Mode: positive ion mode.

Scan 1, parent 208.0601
strong (>30%): 190.050 [C10H8NO3+ loss of H2O] 208.060 [C10H10NO4+ (precursor)]
medium (5-30%): 105.034 [C7H5O+ loss of C3H5NO3] 132.044 [C8H6NO+ loss of C2H4O3] 164.070 [C9H10NO2+ loss of CO2]
weak (<5%): 57.034 106.065 147.080 148.074 148.084 148.120 162.054 162.089 162.100 167.056 176.034 180.101 190.093
Call: Ion C10H10NO4+, likely [M+H]+ of C10H9NO4; structure open. Confidence 0.90. It comes off at 10.2 min.

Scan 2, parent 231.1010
strong (>30%): 107.049 [C7H7O+ loss of C7H8O2] 121.065 [C8H9O+ loss of C6H6O2] 137.060 [C8H9O2+ loss of C6H6O] 231.100 [C14H15O3+ (precursor)]
medium (5-30%): 125.059 [C7H9O2+ loss of C7H6O] 203.107 213.090
weak (<5%): 93.070 109.064 123.043 149.095 171.116 185.095 185.131 189.090 203.070 203.088 213.126
Call: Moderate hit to Dihydroresveratrol, Oc1ccc(CCc2cc(O)cc(O)c2)cc1; C14H14O3 as [M+H]+. The formula is firmer than the structure. Class: Phenylpropanoids and polyketides / Stilbenes. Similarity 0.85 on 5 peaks. It comes off at 10.2 min.

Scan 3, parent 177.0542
strong (>30%): 107.049 [C7H7O+ loss of C3H2O2] 121.065 [C8H9O+ loss of C2O2] 177.054 [C10H9O3+ (precursor)]
medium (5-30%): 91.054 [C7H7+ loss of C3H2O3] 93.070 [C7H9+ loss of C3O3] 107.085 117.033 [C8H5O+ loss of C2H4O2] 117.070 131.085 133.065 [C9H9O+ loss of CO2] 135.044 [C8H7O2+ loss of C2H2O] 145.028 [C9H5O2+ loss of CH4O] 149.059 [C9H9O2+ loss of CO] 149.096 159.080 159.117 162.031 [C9H6O3+•] 163.039 [C9H7O3+ loss of CH2]
Call: Ion formula C10H9O3+; adduct and structure open. Confidence 0.99. It comes off at 10.2 min.

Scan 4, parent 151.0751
strong (>30%): 151.075 [C9H11O2+ (precursor)]
medium (5-30%): 67.054 [C5H7+ loss of C4H4O2] 81.070 [C6H9+ loss of C3H2O2] 91.054 [C7H7+ loss of C2H4O2] 95.085 [C7H11+ loss of C2O2] 105.070 [C8H9+ loss of CH2O2] 107.085 [C8H11+ loss of CO2] 109.065 [C7H9O+ loss of C2H2O] 109.101 123.080 [C8H11O+ loss of CO] 133.065 [C9H9O+ loss of H2O]
weak (<5%): 69.034 [C4H5O+ loss of C5H6O] 79.054 [C6H7+ loss of C3H4O2] 93.070 [C7H9+ loss of C2H2O2] 95.049 [C6H7O+ loss of C3H4O] 119.049 [C8H7O+ loss of CH4O] 123.117 133.101
Call: Ion formula C9H11O2+; adduct and structure open. Possibly formed in the source. Confidence 1.00. It comes off at 10.2 min.

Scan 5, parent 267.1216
strong (>30%): 149.096 [C10H13O+ loss of C4H6O4] 203.106 [C13H15O2+ loss of CH2O2 + H2O] 231.101 [C14H15O3+ loss of 2 H2O] 267.121 [C14H19O5+ (precursor)]
medium (5-30%): 101.023 [C4H5O3+ loss of C10H14O2] 107.049 [C7H7O+ loss of C7H12O4] 121.084 189.091 [C12H13O2+ loss of C2H6O3] 207.101 [C12H15O3+ loss of C2H4O2] 211.060 [C10H11O5+ loss of C4H8] 221.117 [C13H17O3+ loss of CH2O2] 249.112 [C14H17O4+ loss of H2O]
weak (<5%): 55.018 [C3H3O+] 107.085 [C8H11+ loss of C6H8O5] 120.081 133.065 [C9H9O+ loss of C5H10O4] 163.112 [C11H15O+ loss of C3H4O4] 205.122 [C13H17O2+ loss of CH2O3]
Call: Level 4: C14H19O5+. It comes off at 10.3 min.

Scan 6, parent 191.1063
strong (>30%): 145.101 [C11H13+ loss of CH2O2] 191.106 [C12H15O2+ (precursor)]
medium (5-30%): 91.054 [C7H7+ loss of C5H8O2] 107.049 [C7H7O+ loss of C5H8O] 131.085 [C10H11+ loss of C2H4O2] 149.060 [C9H9O2+ loss of C3H6] 149.096 [C10H13O+ loss of C2H2O] 163.075 [C10H11O2+ loss of C2H4] 163.111 [C11H15O+ loss of CO] 173.096 [C12H13O+ loss of H2O]
weak (<5%): 105.070 [C8H9+ loss of C4H6O2] 107.085 [C8H11+ loss of C4H4O2] 117.070 [C9H9+ loss of C3H6O2] 119.085 [C9H11+ loss of C3H4O2] 131.049 [C9H7O+ loss of C3H8O] 135.044 [C8H7O2+ loss of C4H8] 145.064 [C10H9O+ loss of C2H6O] 147.080 [C10H11O+ loss of C2H4O]
Call: Ion formula C12H15O2+; adduct and structure open. Possibly formed in the source. Confidence 1.00. It comes off at 10.3 min.

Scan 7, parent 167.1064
strong (>30%): 57.034 [C3H5O+ loss of C7H10O] 79.054 [C6H7+ loss of C4H8O2] 93.070 [C7H9+ loss of C3H6O2] 107.085 [C8H11+ loss of C2H4O2] 121.065 [C8H9O+ loss of C2H6O] 121.101 [C9H13+ loss of CH2O2] 149.096 [C10H13O+ loss of H2O] 167.106 [C10H15O2+ (precursor)]
medium (5-30%): 81.070 [C6H9+ loss of C4H6O2] 95.049 [C6H7O+ loss of C4H8O] 105.070 [C8H9+ loss of C2H6O2] 107.049 [C7H7O+ loss of C3H8O] 124.050 125.059 [C7H9O2+ loss of C3H6] 131.085 [C10H11+ loss of 2 H2O] 139.039 142.061 149.060
Call: Ion formula C10H15O2+; adduct and structure open. Confidence 1.00. It comes off at 10.3 min.

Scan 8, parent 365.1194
strong (>30%): 189.088 [C10H14NaO2+ loss of C6H8O6] 365.120 [C16H22NaO8+ (precursor)]
medium (5-30%): 159.116 [C12H15+] 189.052 [C9H10NaO3+ loss of C7H12O5] 199.021 [C6H8NaO6+ loss of C10H14O2]
weak (<5%): 129.065 143.085 149.096 163.001 171.078 181.010 217.031 [C6H10NaO7+ loss of C10H12O] 219.103 347.109 [C16H20NaO7+ loss of H2O] 347.146
Call: Ion C16H22NaO8+, likely [M+Na]+ of C16H22O8; structure open. Confidence 0.94. It comes off at 10.3 min.

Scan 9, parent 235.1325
strong (>30%): 217.122 [C14H17O2+ loss of H2O] 235.133 [C14H19O3+ (precursor)]
medium (5-30%): 121.064 [C8H9O+ loss of C6H10O2] 123.080 [C8H11O+ loss of C6H8O2] 133.065 [C9H9O+ loss of C5H10O2] 133.101 [C10H13+ loss of C4H6O3] 135.080 [C9H11O+ loss of C5H8O2] 147.117 [C11H15+ loss of C3H4O3] 151.075 [C9H11O2+ loss of C5H8O] 171.116 [C13H15+ loss of CH2O2 + H2O] 175.075 [C11H11O2+ loss of C3H8O] 175.112 [C12H15O+ loss of C2H4O2] 179.070 [C10H11O3+ loss of C4H8] 189.090 [C12H13O2+ loss of C2H6O] 189.127 [C13H17O+ loss of CH2O2] 193.122 [C12H17O2+ loss of C2H2O] 199.111 [C14H15O+ loss of 2 H2O] 217.156
Call: Ion formula C14H19O3+; adduct and structure open. Confidence 1.00. It comes off at 10.3 min.

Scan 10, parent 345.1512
strong (>30%): 169.120 [C8H18NaO2+ loss of C6H8O6] 345.151 [C14H26NaO8+ (precursor)]
medium (5-30%): 151.111 [C10H15O+ loss of C4H11NaO7] 169.087 [C9H13O3+ loss of C5H13NaO5] 186.019 199.021 [C6H8NaO6+ loss of C8H18O2]
weak (<5%): 85.028 109.101 [C8H13+] 120.081 123.116 [C9H15+] 128.071 133.100 160.076 163.000 181.011 255.829 299.195 327.196
Call: Ion C14H26NaO8+, likely [M+Na]+ of C14H26O8; structure open. Confidence 0.96. It comes off at 10.3 min.
Structure candidates for C14H26O8 [M+Na]+, most likely first: CC(C)CC(C)(CO)COC1OC(C(=O)O)C(O)C(O)C1O 0.14; something else 0.86

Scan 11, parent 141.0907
strong (>30%): 81.070 [C6H9+ loss of C2H4O2] 95.013 95.085 [C7H11+ loss of CH2O2] 97.065 [C6H9O+ loss of C2H4O] 141.091 [C8H13O2+ (precursor)]
medium (5-30%): 55.054 [C4H7+ loss of C4H6O2] 67.054 [C5H7+ loss of C3H6O2] 71.049 [C4H7O+ loss of C4H6O] 79.054 [C6H7+ loss of C2H6O2] 85.028 [C4H5O2+ loss of C4H8] 95.049 [C6H7O+ loss of C2H6O] 95.060 99.044 [C5H7O2+ loss of C3H6] 99.080 [C6H11O+ loss of C2H2O] 100.024 118.034 123.044 123.080 [C8H11O+ loss of H2O]
Call: Ion formula C8H13O2+; adduct and structure open. Confidence 0.99. It comes off at 10.3 min.

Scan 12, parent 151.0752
strong (>30%): 123.080 [C8H11O+ loss of CO] 151.075 [C9H11O2+ (precursor)]
medium (5-30%): 67.054 [C5H7+ loss of C4H4O2] 81.070 [C6H9+ loss of C3H2O2] 95.085 [C7H11+ loss of C2O2] 105.070 [C8H9+ loss of CH2O2] 133.065 [C9H9O+ loss of H2O]
weak (<5%): 55.018 79.054 91.054 93.070 95.049 107.085 109.065 109.101 119.049 123.116 133.101
Call: Ion formula C9H11O2+; adduct and structure open. Confidence 1.00. It comes off at 10.4 min.

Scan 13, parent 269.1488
strong (>30%): 95.085 [C7H11+ loss of C6H10N2O4] 123.080 [C8H11O+ loss of C5H10N2O3] 129.066 [C5H9N2O2+ loss of C8H12O2] 130.050 [C5H8NO3+ loss of C8H13NO] 147.076 [C5H11N2O3+ loss of C8H10O] 269.150 [C13H21N2O4+ (precursor)]
medium (5-30%): 81.070 [C6H9+ loss of C7H12N2O4] 83.060 [C4H7N2+ loss of C9H14O4] 84.044 [C4H6NO+ loss of C9H15NO3] 101.071 [C4H9N2O+ loss of C9H12O3] 140.107 [C8H14NO+ loss of C5H7NO3] 252.122 [C13H18NO4+ loss of NH3]
weak (<5%): 67.054 [C5H7+] 102.055 [C4H8NO2+ loss of C9H13NO2] 206.118 [C12H16NO2+ loss of CH5NO2] 223.144 [C12H19N2O2+ loss of CH2O2] 224.128 [C12H18NO3+ loss of CH3NO] 251.141
Call: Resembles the [M+H]+ spectrum of a known compound (CCCCC=CC(=O)NC(CCC(N)=O)C(=O)O, m/z 257.1496); the precursor differs by +C. That gives C13H20N2O4 ([M+H]+). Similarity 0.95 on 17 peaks. It comes off at 10.4 min.

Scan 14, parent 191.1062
strong (>30%): 145.101 [C11H13+ loss of CH2O2] 173.096 [C12H13O+ loss of H2O] 191.106 [C12H15O2+ (precursor)]
medium (5-30%): 91.054 [C7H7+ loss of C5H8O2] 107.049 [C7H7O+ loss of C5H8O] 117.069 [C9H9+ loss of C3H6O2] 121.065 [C8H9O+ loss of C4H6O] 131.085 [C10H11+ loss of C2H4O2] 145.065 [C10H9O+ loss of C2H6O] 149.059 [C9H9O2+ loss of C3H6] 149.096 [C10H13O+ loss of C2H2O] 155.085 [C12H11+ loss of 2 H2O] 163.075 [C10H11O2+ loss of C2H4] 163.112 [C11H15O+ loss of CO]
weak (<5%): 105.070 [C8H9+ loss of C4H6O2] 119.085 [C9H11+ loss of C3H4O2] 135.080 [C9H11O+ loss of C3H4O] 147.080 [C10H11O+ loss of C2H4O]
Call: Ion formula C12H15O2+; adduct and structure open. Confidence 1.00. It comes off at 10.4 min.

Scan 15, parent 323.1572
strong (>30%): 226.104 [C9H17NNaO4+ loss of C5H7NO] 323.156 [C14H24N2NaO5+ (precursor)]
medium (5-30%): 138.052 [C5H9NNaO2+ loss of C9H15NO3]
weak (<5%): 81.033 109.044 113.021 135.066 161.852 177.055 [C10H9O3+ loss of C4H15N2NaO2] 226.082 295.083 305.137
Call: Ion C14H24N2NaO5+, likely [M+Na]+ of C14H24N2O5; structure open. Likely class: Carboxylic acids and derivatives. Confidence 0.98. It comes off at 10.4 min.

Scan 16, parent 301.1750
strong (>30%): 116.070 [C5H10NO2+ loss of C9H15NO3] 158.117 [C8H16NO2+ loss of C6H9NO3] 241.097 283.107
medium (5-30%): 70.065 [C4H8N+] 180.102 [C10H14NO2+ loss of C4H11NO3] 186.112 [C9H16NO3+ loss of C5H9NO2] 226.072 229.097 255.112 273.112
weak (<5%): 85.028 86.096 107.085 148.076 [C9H10NO+ loss of C5H15NO4] 220.053 283.171 283.202
Call: Ion C14H25N2O5+, likely [M+H]+ of C14H24N2O5; structure open. Likely class: Carboxylic acids and derivatives. Confidence 0.97. It comes off at 10.4 min.

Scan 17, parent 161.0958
strong (>30%): 105.070 [C8H9+ loss of C3H4O] 133.065 [C9H9O+ loss of C2H4] 161.096 [C11H13O+ (precursor)]
medium (5-30%): 91.054 [C7H7+ loss of C4H6O] 117.070 [C9H9+ loss of C2H4O] 119.085 [C9H11+ loss of C2H2O] 120.080 133.101 [C10H13+ loss of CO] 143.086 [C11H11+ loss of H2O]
weak (<5%): 79.054 [C6H7+ loss of C5H6O] 93.070 [C7H9+ loss of C4H4O] 103.054 [C8H7+ loss of C3H6O] 105.033 [C7H5O+ loss of C4H8] 115.054 [C9H7+ loss of C2H6O] 118.041 119.956 128.062 131.086 [C10H11+ loss of CH2O]
Call: Formula only (level 4): ion C11H13O+; adduct uncertain. It comes off at 10.4 min.

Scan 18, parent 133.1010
strong (>30%): 105.070 [C8H9+ loss of C2H4] 133.101 [C10H13+ (precursor)]
medium (5-30%): 91.054 [C7H7+ loss of C3H6]
weak (<5%): 55.054 67.054 79.054 88.021 93.070 103.054 105.033 131.085
Call: Ion formula C10H13+; adduct and structure open. Confidence 1.00. It comes off at 10.4 min.

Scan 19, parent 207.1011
strong (>30%): 55.055 [C4H7+ loss of C8H8O3] 153.054 [C8H9O3+ loss of C4H6] 165.054 [C9H9O3+ loss of C3H6] 175.039 189.091 [C12H13O2+ loss of H2O] 207.100 [C12H15O3+ (precursor)]
medium (5-30%): 95.013 [C5H3O2+ loss of C7H12O] 119.049 [C8H7O+ loss of C4H8O2] 119.085 [C9H11+ loss of C3H4O3] 135.044 [C8H7O2+ loss of C4H8O] 139.002 139.039 [C7H7O3+ loss of C5H8] 147.044 [C9H7O2+ loss of C3H8O] 147.080 [C10H11O+ loss of C2H4O2] 161.096 [C11H13O+ loss of CH2O2] 179.089 179.106 [C11H15O2+ loss of CO] 189.018
Call: Ion formula C12H15O3+; adduct and structure open. Confidence 0.99. It comes off at 10.5 min.

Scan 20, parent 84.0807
strong (>30%): 56.050 [C3H6N+ loss of C2H4] 84.081 [C5H10N+ (precursor)]
medium (5-30%): 56.052 58.955
Call: Ion C5H10N+, likely [M+H]+ of C5H9N; structure open. Confidence 0.97. It comes off at 10.5 min.
Structure candidates for C5H9N [M+H]+, most likely first: Pentanenitrile, CCCCC#N 0.34; 2-Methylbutyronitrile, CCC(C)C#N 0.06; 1-methyl-1-azaspiro[2.2]pentane, CN1CC12CC2 0.03; something else 0.57

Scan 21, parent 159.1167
strong (>30%): 117.070 [C9H9+ loss of C3H6] 159.117 [C12H15+ (precursor)]
medium (5-30%): 55.055 [C4H7+ loss of C8H8] 85.028 91.054 [C7H7+ loss of C5H8] 131.085 [C10H11+ loss of C2H4] 131.118
weak (<5%): 55.935 81.070 105.070 [C8H9+ loss of C4H6] 115.054 117.960 128.951 129.070 135.970 144.093 146.961 153.955
Call: Ion formula C12H15+; adduct and structure open. Confidence 0.99. It comes off at 10.5 min.
Structure candidates for C12H16O [M+H-H2O]+, most likely first: 2,2,3-trimethyl-1,3-dihydroinden-1-ol, CC1c2ccccc2C(O)C1(C)C 0.03; 4,4-dimethyl-2,3-dihydro-1H-naphthalen-1-ol, CC1(C)CCC(O)c2ccccc21 0.03; 7-methyl-6,7,8,9-tetrahydro-5H-benzo[7]annulen-5-ol, CC1CCc2ccccc2C(O)C1 0.03; 1,2-dimethyl-3,4-dihydro-2H-naphthalen-1-ol, CC1CCc2ccccc2C1(C)O 0.03; something else 0.88

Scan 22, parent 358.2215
strong (>30%): 358.221 [C18H32NO6+ (precursor)]
medium (5-30%): 60.081 [C3H10N+] 85.028 [C4H5O2+] 133.101 [C10H13+] 151.112 [C10H15O+] 179.106 [C11H15O2+ loss of C7H17NO4] 253.143 [C14H21O4+ loss of C4H11NO2] 281.138 [C15H21O5+ loss of C3H11NO]
weak (<5%): 93.070 [C7H9+] 109.101 [C8H13+] 135.117 [C10H15+] 137.096 [C9H13O+] 144.102 [C7H14NO2+] 161.096 [C11H13O+ loss of C7H19NO5] 182.087 182.117 [C10H16NO2+ loss of C8H16O4] 195.149 197.117 [C11H17O3+ loss of C7H15NO3]
Call: Level 3: CAR 11:2;O2 | C18H31NO6 | [M+H]+. It comes off at 10.5 min.

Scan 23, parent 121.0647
strong (>30%): 93.070 [C7H9+ loss of CO] 121.065 [C8H9O+ (precursor)]
medium (5-30%): 65.039 [C5H5+ loss of C3H4O] 79.054 [C6H7+ loss of C2H2O] 91.054 [C7H7+ loss of CH2O] 93.033 [C6H5O+ loss of C2H4] 95.049 [C6H7O+ loss of C2H2] 103.054 [C8H7+ loss of H2O] 105.070
weak (<5%): 53.039 [C4H5+ loss of C4H4O] 55.018 55.054 [C4H7+ loss of C4H2O] 67.054 [C5H7+ loss of C3H2O] 81.033 104.058 105.044 111.044 119.085
Call: Ion formula C8H9O+; adduct and structure open. Likely class: Benzene and substituted derivatives. Possibly formed in the source. Confidence 1.00. It comes off at 10.5 min.

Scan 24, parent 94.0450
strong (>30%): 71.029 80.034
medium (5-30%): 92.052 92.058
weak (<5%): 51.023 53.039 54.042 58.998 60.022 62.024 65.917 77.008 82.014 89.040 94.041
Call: Not annotated. It comes off at 10.5 min.

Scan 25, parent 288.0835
strong (>30%): 288.083 [C13H15NNaO5+ (precursor)]
medium (5-30%): 98.021 [C2H5NNaO2+ loss of C11H10O3] 191.070 [C11H11O3+ loss of C2H4NNaO2] 216.128 228.104
weak (<5%): 57.932 107.085 [C8H11+ loss of C5H4NNaO5] 132.010 178.086 [C10H12NO2+ loss of C3H3NaO3] 189.073 199.058 [C7H12NaO5+ loss of C6H3N] 213.050 242.121 270.113 271.076 271.135
Call: Ion C13H15NNaO5+, likely [M+Na]+ of C13H15NO5; structure open. Likely class: Carboxylic acids and derivatives. Confidence 0.94. It comes off at 10.5 min.
Structure candidates for C13H15NO5 [M+Na]+, most likely first: COc1ccc(C=CC(=O)NCC(=O)O)cc1OC (in silico) 0.12; COc1ccc(OC)c(C=CC(=O)NCC(=O)O)c1 0.07; something else 0.81

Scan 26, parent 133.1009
strong (>30%): 105.070 [C8H9+ loss of C2H4] 133.101 [C10H13+ (precursor)]
medium (5-30%): 91.054 [C7H7+ loss of C3H6]
weak (<5%): 55.018 55.055 67.054 77.038 79.054 [C6H7+ loss of C4H6] 87.007 88.021 92.080 93.070 103.054 105.033 115.054 117.070 118.078 131.085
Call: Ion formula C10H13+; adduct and structure open. Possibly formed in the source. Confidence 1.00. It comes off at 10.6 min.

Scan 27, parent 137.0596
strong (>30%): 81.070 [C6H9+ loss of C2O2] 109.065 [C7H9O+ loss of CO] 137.060 [C8H9O2+ (precursor)]
medium (5-30%): 79.054 [C6H7+ loss of C2H2O2] 95.085
weak (<5%): 57.070 67.054 [C5H7+ loss of C3H2O2] 69.034 [C4H5O+ loss of C4H4O] 91.054 [C7H7+ loss of CH2O2] 93.070 [C7H9+ loss of CO2] 94.041 95.049 [C6H7O+ loss of C2H2O] 109.010 109.101 119.049 [C8H7O+ loss of H2O] 119.085 122.036 122.072
Call: Ion formula C8H9O2+; adduct and structure open. Confidence 1.00. It comes off at 10.6 min.

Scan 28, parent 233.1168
strong (>30%): 137.060 [C8H9O2+ loss of C6H8O] 189.091 [C12H13O2+ loss of C2H4O] 215.106 [C14H15O2+ loss of H2O] 233.116 [C14H17O3+ (precursor)]
medium (5-30%): 97.065 [C6H9O+ loss of C8H8O2] 109.065 [C7H9O+ loss of C7H8O2] 163.075 [C10H11O2+ loss of C4H6O] 175.075 [C11H11O2+ loss of C3H6O] 175.983 177.091 [C11H13O2+ loss of C3H4O] 191.106 [C12H15O2+ loss of C2H2O] 205.122 [C13H17O2+ loss of CO]
weak (<5%): 81.070 [C6H9+ loss of C8H8O3] 127.075 [C7H11O2+ loss of C7H6O] 173.096 186.999 187.111 [C13H15O+ loss of CH2O2] 191.070
Call: Ion formula C14H17O3+; adduct and structure open. Confidence 1.00. It comes off at 10.6 min.

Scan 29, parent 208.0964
strong (>30%): 90.055 [C3H8NO2+ loss of C8H6O] 91.054 [C7H7+ loss of C4H7NO3]
medium (5-30%): 152.042 162.090 190.087 [C11H12NO2+ loss of H2O] 208.099 [C11H14NO3+ (precursor)]
weak (<5%): 55.055 56.058 133.882 147.002 148.120 151.039 154.058 165.054 166.058 167.056 180.137
Call: Ion C11H14NO3+, likely [M+H]+ of C11H13NO3; structure open. Confidence 0.91. It comes off at 10.6 min.
Structure candidates for C11H13NO3 [M+H]+, most likely first: phenylacetylalanine, CC(NC(=O)Cc1ccccc1)C(=O)O 0.20; something else 0.80

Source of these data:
Species: Homo sapiens
Preparation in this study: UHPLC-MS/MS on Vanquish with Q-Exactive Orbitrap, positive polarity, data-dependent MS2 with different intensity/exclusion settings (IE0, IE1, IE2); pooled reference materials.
Sample metadata: treatment: smokers; material: urine; method: LC-MS/MS positive, data-dependent MS2 setting IE2
Title: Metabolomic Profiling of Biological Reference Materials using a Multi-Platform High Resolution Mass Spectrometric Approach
